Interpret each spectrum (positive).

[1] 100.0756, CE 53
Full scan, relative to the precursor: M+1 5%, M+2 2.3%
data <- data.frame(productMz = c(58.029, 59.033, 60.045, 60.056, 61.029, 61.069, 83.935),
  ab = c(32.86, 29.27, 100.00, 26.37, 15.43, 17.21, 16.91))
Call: The ion is C5H10NO+. Estimated probability 1.00. Observed at 1315 s.
Assigned peaks: 58.029 C2H4NO+ (C3H6 lost) | 60.045 C2H6NO+ (C3H4 lost)

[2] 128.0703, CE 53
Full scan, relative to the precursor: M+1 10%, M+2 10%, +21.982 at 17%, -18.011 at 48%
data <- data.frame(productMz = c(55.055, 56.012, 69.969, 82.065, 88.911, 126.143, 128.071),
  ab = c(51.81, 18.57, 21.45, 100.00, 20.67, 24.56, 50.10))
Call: The ion is C6H10NO2+. Estimated probability 0.93. Observed at 1318 s.
Structure candidates for C6H9NO2 [M+H]+, most likely first: 2,3,4,5-tetrahydropyridine-2-carboxylic acid, O=C(O)C1CCCC=N1, p=0.17 | 4-Methylene-proline, C=C1CNC(C(=O)O)C1, p=0.12 | 4-methyl-2-pyrroline-5-carboxylic acid, CC1C=CNC1C(=O)O, p=0.11 | something else, p=0.60
Assigned peaks: 55.055 C4H7+ (C2H3NO2 lost) | 82.065 C5H8N+ (CH2O2 lost) | 128.071 C6H10NO2+ precursor

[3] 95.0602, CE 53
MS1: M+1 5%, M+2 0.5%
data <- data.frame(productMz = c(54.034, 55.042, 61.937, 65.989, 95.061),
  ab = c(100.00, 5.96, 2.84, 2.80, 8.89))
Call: The ion is C5H7N2+. Estimated probability 0.98. Observed at 1321 s.
Assigned peaks: 54.034 C3H4N+ (C2H3N lost) | 95.061 C5H7N2+ precursor

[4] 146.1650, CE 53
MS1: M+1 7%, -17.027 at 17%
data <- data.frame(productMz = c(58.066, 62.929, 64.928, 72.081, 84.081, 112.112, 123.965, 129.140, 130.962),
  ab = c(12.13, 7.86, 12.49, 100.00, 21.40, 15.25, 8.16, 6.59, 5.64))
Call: [M+H]+ of spermidine (C7H19N3); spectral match. NCCCCNCCCN Regioisomers cannot be ruled out by MS2. Belongs to Organic nitrogen compounds / Organonitrogen compounds. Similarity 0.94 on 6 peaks. Observed at 1321 s.
Assigned peaks: 58.066 C3H8N+ (C4H12N2 lost) | 72.081 C4H10N+ (C3H10N2 lost)

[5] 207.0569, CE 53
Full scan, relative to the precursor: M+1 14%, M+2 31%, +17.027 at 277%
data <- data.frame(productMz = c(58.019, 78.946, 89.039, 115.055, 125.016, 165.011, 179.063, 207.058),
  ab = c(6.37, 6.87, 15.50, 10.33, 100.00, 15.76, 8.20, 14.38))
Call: The ion is C12H12ClO+. Estimated probability 0.96. Observed at 1321 s.
Assigned peaks: 89.039 C7H5+ | 115.055 C9H7+ (C3H5ClO lost) | 125.016 C7H6Cl+ (C5H6O lost) | 165.011 C9H6ClO+ (C3H6 lost) | 179.063 C11H12Cl+ (CO lost) | 207.058 C12H12ClO+ precursor

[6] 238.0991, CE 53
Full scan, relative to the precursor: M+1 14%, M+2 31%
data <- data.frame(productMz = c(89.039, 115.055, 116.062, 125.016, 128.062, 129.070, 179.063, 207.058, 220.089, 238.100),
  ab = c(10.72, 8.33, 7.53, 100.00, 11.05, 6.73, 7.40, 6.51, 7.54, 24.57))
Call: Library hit: Ketamine; C13H16ClNO; [M+H]+; CNC1(c2ccccc2Cl)CCCCC1=O. Observed at 1324 s.
Assigned peaks: 89.039 C7H5+ | 115.055 C9H7+ | 125.016 C7H6Cl+ chlorobenzyl | 128.062 C10H8+• | 129.070 C10H9+ | 238.100 C13H17ClNO+ precursor

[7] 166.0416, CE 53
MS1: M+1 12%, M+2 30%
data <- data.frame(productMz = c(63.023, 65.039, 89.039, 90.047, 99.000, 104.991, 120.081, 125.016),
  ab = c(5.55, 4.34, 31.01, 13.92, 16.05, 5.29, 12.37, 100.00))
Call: The ion is C9H9ClN+. Class: Benzene and substituted derivatives. Estimated probability 0.99. Observed at 1324 s.
Assigned peaks: 63.023 C5H3+ | 65.039 C5H5+ | 89.039 C7H5+ (C2H4ClN lost) | 90.047 C7H6+• | 99.000 C5H4Cl+ (C4H5N lost) | 125.016 C7H6Cl+ (C2H3N lost)

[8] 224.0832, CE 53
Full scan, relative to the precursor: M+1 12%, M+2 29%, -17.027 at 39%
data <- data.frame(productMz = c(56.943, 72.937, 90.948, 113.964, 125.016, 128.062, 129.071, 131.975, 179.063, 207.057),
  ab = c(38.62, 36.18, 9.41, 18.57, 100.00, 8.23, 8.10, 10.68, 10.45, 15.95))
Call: The ion is C12H15ClNO+. Estimated probability 1.00. Observed at 1328 s.
Assigned peaks: 125.016 C7H6Cl+ (C5H9NO lost) | 129.071 C10H9+ (C2H6ClNO lost) | 179.063 C11H12Cl+ (CH3NO lost) | 207.057 C12H12ClO+ (NH3 lost)

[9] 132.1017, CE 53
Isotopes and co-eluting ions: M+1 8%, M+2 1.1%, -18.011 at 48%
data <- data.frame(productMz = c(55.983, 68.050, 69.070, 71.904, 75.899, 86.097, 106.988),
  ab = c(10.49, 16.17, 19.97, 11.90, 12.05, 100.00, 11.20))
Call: Likely formula C6H13NO2 ([M+H]+, ion C6H14NO2+). Class: Carboxylic acids and derivatives. Estimated probability 0.95. Observed at 1331 s.
Structure candidates for C6H13NO2 [M+H]+, most likely first: Leucine, CC(C)CC(N)C(=O)O, p=0.32 | Isoleucine, CCC(C)C(N)C(=O)O, p=0.13 | Norleucine, CCCCC(N)C(=O)O, p=0.07 | something else, p=0.48
Assigned peaks: 68.050 C4H6N+ (C2H8O2 lost) | 69.070 C5H9+ (CH5NO2 lost) | 86.097 C5H12N+ (CH2O2 lost)

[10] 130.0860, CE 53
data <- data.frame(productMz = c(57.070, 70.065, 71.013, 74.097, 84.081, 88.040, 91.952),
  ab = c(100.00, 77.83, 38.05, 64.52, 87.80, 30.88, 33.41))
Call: Likely formula C6H11NO2 ([M+H]+, ion C6H12NO2+). Estimated probability 0.90. Observed at 1331 s.
Structure candidates for C6H11NO2 [M+H]+, most likely first: 2-iminohexanoic acid, CCCCC(=N)C(=O)O, p=0.04 | 2-imino-3-methylpentanoic acid, CCC(C)C(=N)C(=O)O, p=0.04 | Pipecolic acid, O=C(O)C1CCCCN1, p=0.03 | something else, p=0.89
Assigned peaks: 57.070 C4H9+ (C2H3NO2 lost) | 70.065 C4H8N+ (C2H4O2 lost) | 71.013 C3H3O2+ (C3H9N lost) | 74.097 C4H12N+ (C2O2 lost) | 84.081 C5H10N+ (CH2O2 lost) | 88.040 C3H6NO2+ (C3H6 lost)

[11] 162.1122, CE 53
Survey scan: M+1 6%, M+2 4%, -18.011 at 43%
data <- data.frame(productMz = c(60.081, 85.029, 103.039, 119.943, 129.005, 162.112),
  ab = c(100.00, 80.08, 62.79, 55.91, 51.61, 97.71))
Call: The ion is C7H16NO3+. Estimated probability 1.00. Observed at 1338 s.
Assigned peaks: 60.081 C3H10N+ | 85.029 C4H5O2+ (C3H11NO lost) | 103.039 C4H7O3+ (C3H9N lost) | 162.112 C7H16NO3+ precursor

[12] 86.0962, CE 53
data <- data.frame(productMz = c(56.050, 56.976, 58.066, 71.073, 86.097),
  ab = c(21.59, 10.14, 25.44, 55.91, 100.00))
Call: The ion is C5H12N+. Estimated probability 1.00. Observed at 1338 s.
Assigned peaks: 56.050 C3H6N+ (C2H6 lost) | 58.066 C3H8N+ (C2H4 lost) | 86.097 C5H12N+ precursor

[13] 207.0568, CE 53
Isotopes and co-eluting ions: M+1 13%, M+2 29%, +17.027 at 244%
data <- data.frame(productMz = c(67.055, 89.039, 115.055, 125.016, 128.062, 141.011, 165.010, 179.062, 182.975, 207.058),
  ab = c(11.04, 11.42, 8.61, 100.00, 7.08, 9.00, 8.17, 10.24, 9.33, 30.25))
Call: The ion is C12H12ClO+. Estimated probability 0.99. Observed at 1344 s.
Structure candidates for C12H13ClO2 [M+H-H2O]+, most likely first: 2-(2-chlorophenyl)-2-hydroxycyclohexan-1-one, O=C1CCCCC1(O)c1ccccc1Cl, p=0.15 | something else, p=0.85
Assigned peaks: 67.055 C5H7+ | 89.039 C7H5+ | 115.055 C9H7+ (C3H5ClO lost) | 125.016 C7H6Cl+ (C5H6O lost) | 141.011 C7H6ClO+ (C5H6 lost) | 165.010 C9H6ClO+ (C3H6 lost) | 179.062 C11H12Cl+ (CO lost) | 207.058 C12H12ClO+ precursor

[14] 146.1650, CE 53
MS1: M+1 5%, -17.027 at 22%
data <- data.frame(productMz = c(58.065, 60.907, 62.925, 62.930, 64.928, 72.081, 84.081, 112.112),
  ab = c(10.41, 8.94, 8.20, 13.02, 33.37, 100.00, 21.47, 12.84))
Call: [M+H]+ of spermidine (C7H19N3); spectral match. N(CCCN)CCCCN. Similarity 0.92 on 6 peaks. Observed at 1344 s.
Assigned peaks: 58.065 C3H8N+ (C4H12N2 lost) | 72.081 C4H10N+ (C3H10N2 lost)

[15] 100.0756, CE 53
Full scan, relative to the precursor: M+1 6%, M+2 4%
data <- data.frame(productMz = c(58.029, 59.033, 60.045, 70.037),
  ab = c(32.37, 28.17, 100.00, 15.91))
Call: The ion is C5H10NO+. Estimated probability 1.00. Observed at 1345 s.
Assigned peaks: 58.029 C2H4NO+ (C3H6 lost) | 60.045 C2H6NO+ (C3H4 lost)

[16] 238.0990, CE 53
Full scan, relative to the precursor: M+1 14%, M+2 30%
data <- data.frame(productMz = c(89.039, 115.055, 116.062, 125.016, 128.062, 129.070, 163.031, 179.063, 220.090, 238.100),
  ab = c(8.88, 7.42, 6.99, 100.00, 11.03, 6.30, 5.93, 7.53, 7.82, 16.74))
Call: [M+H]+ of Ketamine (C13H16ClNO); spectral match. CNC1(c2ccccc2Cl)CCCCC1=O Stereochemistry is not determined. Belongs to Benzene and substituted derivatives. Observed at 1347 s.
Assigned peaks: 89.039 C7H5+ | 115.055 C9H7+ | 125.016 C7H6Cl+ chlorobenzyl | 128.062 C10H8+• | 129.070 C10H9+ | 163.031 C10H8Cl+ (C3H9NO lost) | 238.100 C13H17ClNO+ precursor

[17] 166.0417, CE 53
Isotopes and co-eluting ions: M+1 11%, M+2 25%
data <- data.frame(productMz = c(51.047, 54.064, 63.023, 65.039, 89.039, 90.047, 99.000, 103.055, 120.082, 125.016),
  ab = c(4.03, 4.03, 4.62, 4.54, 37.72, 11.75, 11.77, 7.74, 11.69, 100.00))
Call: The ion is C9H9ClN+. Class: Benzene and substituted derivatives. Estimated probability 0.99. Observed at 1348 s.
Assigned peaks: 63.023 C5H3+ | 65.039 C5H5+ | 89.039 C7H5+ (C2H4ClN lost) | 90.047 C7H6+• | 99.000 C5H4Cl+ (C4H5N lost) | 103.055 C8H7+ (CH2ClN lost) | 125.016 C7H6Cl+ (C2H3N lost)

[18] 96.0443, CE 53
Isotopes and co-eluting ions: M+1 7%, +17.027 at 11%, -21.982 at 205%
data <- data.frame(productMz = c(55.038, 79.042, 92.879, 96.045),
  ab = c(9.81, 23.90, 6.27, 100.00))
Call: The ion is C5H6NO+. Possibly formed in the source. Estimated probability 0.99. Observed at 1348 s.
Assigned peaks: 79.042 C5H5N+• | 96.045 C5H6NO+ precursor

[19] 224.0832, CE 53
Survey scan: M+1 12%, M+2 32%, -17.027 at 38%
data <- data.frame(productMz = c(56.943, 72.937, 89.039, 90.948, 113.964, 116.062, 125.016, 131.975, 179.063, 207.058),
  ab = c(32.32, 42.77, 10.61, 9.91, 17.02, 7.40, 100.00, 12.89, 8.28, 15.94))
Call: The ion is C12H15ClNO+. Estimated probability 1.00. Observed at 1351 s.
Assigned peaks: 89.039 C7H5+ | 125.016 C7H6Cl+ (C5H9NO lost) | 179.063 C11H12Cl+ (CH3NO lost) | 207.058 C12H12ClO+ (NH3 lost)

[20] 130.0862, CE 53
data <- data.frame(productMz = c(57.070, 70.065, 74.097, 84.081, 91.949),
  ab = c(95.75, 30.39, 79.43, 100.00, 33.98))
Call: The ion is C6H12NO2+. Estimated probability 1.00. Observed at 1354 s.
Structure candidates for C6H11NO2 [M+H]+, most likely first: Pipecolic acid, O=C(O)C1CCCCN1, p=0.34 | something else, p=0.66
Assigned peaks: 57.070 C4H9+ (C2H3NO2 lost) | 70.065 C4H8N+ (C2H4O2 lost) | 74.097 C4H12N+ (C2O2 lost) | 84.081 C5H10N+ (CH2O2 lost)

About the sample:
Organism: Rattus norvegicus
Instrument: Thermo Q Exactive Orbitrap
Sample: material: serum; treatment: vehicle (saline); health: chronic social isolation (depression model); time: 3 weeks treatment; group: Chronic social isolation; chromatography: HILIC; SeQuant ZIC-HILIC (150 x 2.1mm,5um)
Project: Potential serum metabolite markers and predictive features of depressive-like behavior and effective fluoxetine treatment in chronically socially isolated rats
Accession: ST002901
